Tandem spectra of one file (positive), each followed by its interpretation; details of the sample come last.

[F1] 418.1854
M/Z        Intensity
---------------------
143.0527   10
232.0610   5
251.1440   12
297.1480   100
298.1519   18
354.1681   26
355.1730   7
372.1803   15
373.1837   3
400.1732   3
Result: C22H28NO7+; most likely C22H27NO7 as [M+H]+. No structure assigned. Observed at 234 s.
Fragment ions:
- 372.1803: C21H26NO5+ loss of CH2O2
- 354.1681: C18H26O7+•
- 297.1480: C19H21O3+
- 251.1440: C18H19O+
- 232.0610: C12H10NO4+

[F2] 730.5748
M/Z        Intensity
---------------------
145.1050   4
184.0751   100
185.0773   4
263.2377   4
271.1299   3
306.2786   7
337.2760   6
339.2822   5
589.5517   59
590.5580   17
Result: Composition C41H81NO7P+; not identified further. Observed at 430 s.
Fragment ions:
- 337.2760: C21H37O3+
- 184.0751: C5H15NO4P+

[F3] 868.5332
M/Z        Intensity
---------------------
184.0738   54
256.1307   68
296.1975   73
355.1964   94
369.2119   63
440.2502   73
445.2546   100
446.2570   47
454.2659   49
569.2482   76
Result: No annotation. Observed at 418 s.

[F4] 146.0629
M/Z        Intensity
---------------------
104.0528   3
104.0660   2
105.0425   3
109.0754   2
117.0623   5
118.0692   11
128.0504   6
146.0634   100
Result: Composition C6H12NOS+; not identified further. Observed at 64 s.
Fragment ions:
- 146.0634: precursor
- 118.0692: C5H12NS+ loss of CO
- 104.0528: C4H10NS+ loss of C2H2O

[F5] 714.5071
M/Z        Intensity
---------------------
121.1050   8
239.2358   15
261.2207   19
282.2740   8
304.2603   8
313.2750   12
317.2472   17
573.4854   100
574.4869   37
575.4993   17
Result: Fragments are those of a phosphatidylethanolamine. Mass fits PE 34:3, C39H72NO8P, as [M+H]+. Observed at 491 s.
Fragment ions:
- 317.2472: C21H33O2+
- 313.2750: C19H37O3+

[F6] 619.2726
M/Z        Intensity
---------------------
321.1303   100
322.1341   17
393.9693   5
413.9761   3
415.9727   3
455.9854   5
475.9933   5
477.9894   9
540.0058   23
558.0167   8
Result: Composition C30H44NaO12+; not identified further. Observed at 189 s.
Fragment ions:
- 321.1303: C24H17O+

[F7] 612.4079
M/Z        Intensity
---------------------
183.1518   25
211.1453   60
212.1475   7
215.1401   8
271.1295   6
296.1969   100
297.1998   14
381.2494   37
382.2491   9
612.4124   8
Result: Composition C29H54N7O7+; not identified further. Observed at 399 s.
Fragment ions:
- 612.4124: precursor
- 271.1295: C12H19N2O5+
- 215.1401: C10H19N2O3+
- 211.1453: C11H19N2O2+

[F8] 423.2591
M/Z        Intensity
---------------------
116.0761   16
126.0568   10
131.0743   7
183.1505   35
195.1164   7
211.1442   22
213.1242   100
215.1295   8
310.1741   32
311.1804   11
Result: C21H35N4O5+; most likely C21H34N4O5 as [M+H]+. No structure assigned. Likely class: Polypeptides. Observed at 134 s.
Fragment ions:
- 213.1242: C10H17N2O3+
- 211.1442: C11H19N2O2+
- 183.1505: C10H19N2O+
Ranked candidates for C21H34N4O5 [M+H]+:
- 10% CC(C)CC(N)C(=O)N1CCCC1C(=O)N1CCCC1C(=O)N1CCCC1C(=O)O (in silico)
- 9% CCC(C)C(N)C(=O)N1CCCC1C(=O)N1CCCC1C(=O)N1CCCC1C(=O)O (in silico)
- 81% not listed

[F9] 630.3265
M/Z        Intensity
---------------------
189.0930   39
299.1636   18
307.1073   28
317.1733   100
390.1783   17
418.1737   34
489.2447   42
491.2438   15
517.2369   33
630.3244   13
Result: C29H49ClN5O8+; most likely C29H48ClN5O8 as [M+H]+. No structure assigned. Observed at 262 s.
Fragment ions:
- 630.3244: precursor
- 491.2438: C24H40ClO8+
- 390.1783: C12H29ClN5O7+
- 189.0930: C12H13O2+

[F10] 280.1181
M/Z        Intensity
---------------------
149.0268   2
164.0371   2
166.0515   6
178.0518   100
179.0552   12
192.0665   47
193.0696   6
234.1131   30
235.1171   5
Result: Composition C14H18NO5+; not identified further. Observed at 214 s.
Fragment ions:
- 234.1131: C13H16NO3+ loss of CH2O2
- 192.0665: C10H10NO3+ loss of C4H8O2
- 178.0518: C9H8NO3+
- 166.0515: C8H8NO3+

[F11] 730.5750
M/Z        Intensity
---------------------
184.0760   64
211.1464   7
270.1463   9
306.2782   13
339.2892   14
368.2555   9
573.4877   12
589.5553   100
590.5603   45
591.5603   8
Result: Composition C41H81NO7P+; not identified further. Likely class: Glycerophospholipids. Observed at 486 s.
Fragment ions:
- 589.5553: C39H73O3+
- 368.2555: C17H39NO5P+
- 339.2892: C21H39O3+
- 270.1463: C10H25NO5P+
- 211.1464: C9H24O3P+
- 184.0760: C12H10NO+

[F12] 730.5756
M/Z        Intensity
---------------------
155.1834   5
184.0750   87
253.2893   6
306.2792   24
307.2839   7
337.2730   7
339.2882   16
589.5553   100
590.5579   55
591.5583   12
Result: Composition C41H81NO7P+; not identified further. Likely class: Glycerophospholipids. Observed at 483 s.
Fragment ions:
- 589.5553: C39H73O3+
- 306.2792: C20H36NO+
- 253.2893: C18H37+
- 184.0750: C5H15NO4P+

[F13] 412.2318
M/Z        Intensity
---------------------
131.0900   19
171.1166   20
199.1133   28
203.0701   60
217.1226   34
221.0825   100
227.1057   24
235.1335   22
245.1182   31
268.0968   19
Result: Composition C21H34NO7+; not identified further. Observed at 215 s.
Fragment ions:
- 268.0968: C13H16O6+•
- 235.1335: C14H19O3+
- 221.0825: C12H13O4+
- 217.1226: C14H17O2+
- 203.0701: C12H11O3+
- 199.1133: C14H15O+
- 171.1166: C13H15+

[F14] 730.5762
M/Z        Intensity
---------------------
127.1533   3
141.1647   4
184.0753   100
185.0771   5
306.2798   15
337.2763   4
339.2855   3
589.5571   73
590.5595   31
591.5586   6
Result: Composition C41H81NO7P+; not identified further. Likely class: Glycerophospholipids. Observed at 453 s.
Fragment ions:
- 589.5571: C39H73O3+
- 306.2798: C20H36NO+
- 184.0753: C5H15NO4P+

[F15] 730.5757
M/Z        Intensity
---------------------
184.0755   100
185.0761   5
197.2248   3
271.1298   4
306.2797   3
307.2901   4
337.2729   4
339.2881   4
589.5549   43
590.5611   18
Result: Composition C41H81NO7P+; not identified further. Likely class: Glycerophospholipids. Observed at 429 s.
Fragment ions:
- 589.5549: C39H73O3+

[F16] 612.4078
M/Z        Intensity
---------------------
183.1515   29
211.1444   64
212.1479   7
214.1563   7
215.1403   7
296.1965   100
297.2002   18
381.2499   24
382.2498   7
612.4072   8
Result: Composition C29H54N7O7+; not identified further. Observed at 404 s.
Fragment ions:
- 612.4072: precursor
- 215.1403: C10H19N2O3+
- 214.1563: C10H20N3O2+
- 211.1444: C11H19N2O2+

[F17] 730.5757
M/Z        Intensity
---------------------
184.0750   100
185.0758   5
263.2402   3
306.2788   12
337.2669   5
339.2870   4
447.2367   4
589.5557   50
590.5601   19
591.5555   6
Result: Composition C41H81NO7P+; not identified further. Likely class: Glycerophospholipids. Observed at 428 s.
Fragment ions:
- 589.5557: C39H73O3+
- 306.2788: C20H36NO+
- 184.0750: C5H15NO4P+

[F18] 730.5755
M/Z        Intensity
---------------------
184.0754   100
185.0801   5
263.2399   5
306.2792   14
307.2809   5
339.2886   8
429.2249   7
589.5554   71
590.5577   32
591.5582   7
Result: Composition C41H81NO7P+; not identified further. Likely class: Glycerophospholipids. Observed at 452 s.
Fragment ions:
- 589.5554: C39H73O3+
- 306.2792: C20H36NO+
- 263.2399: C18H31O+

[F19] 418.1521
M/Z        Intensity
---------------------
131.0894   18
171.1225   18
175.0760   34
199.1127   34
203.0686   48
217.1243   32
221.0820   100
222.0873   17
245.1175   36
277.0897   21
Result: Formula C17H17F2N9O2 ([M+H]+), rings plus double bonds: 13. No structure assigned. Observed at 141 s.
Fragment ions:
- 245.1175: C8H14FN6O2+
- 221.0820: C13H9N4+

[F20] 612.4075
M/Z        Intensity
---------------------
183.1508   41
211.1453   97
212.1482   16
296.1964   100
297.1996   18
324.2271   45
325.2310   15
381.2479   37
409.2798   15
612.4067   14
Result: Composition C29H54N7O7+; not identified further. Observed at 380 s.
Fragment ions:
- 612.4067: precursor
- 409.2798: C16H37N6O6+
- 381.2479: C14H33N6O6+
- 211.1453: C11H19N2O2+
- 183.1508: C10H19N2O+

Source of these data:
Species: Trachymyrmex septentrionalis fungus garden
Mass spectrometer: maXis
Treatment: Trichoderma sp. JKS1884
Material: fungus garden
Extract: dichloromethane:methanol 2:1
Time: day 4
Study: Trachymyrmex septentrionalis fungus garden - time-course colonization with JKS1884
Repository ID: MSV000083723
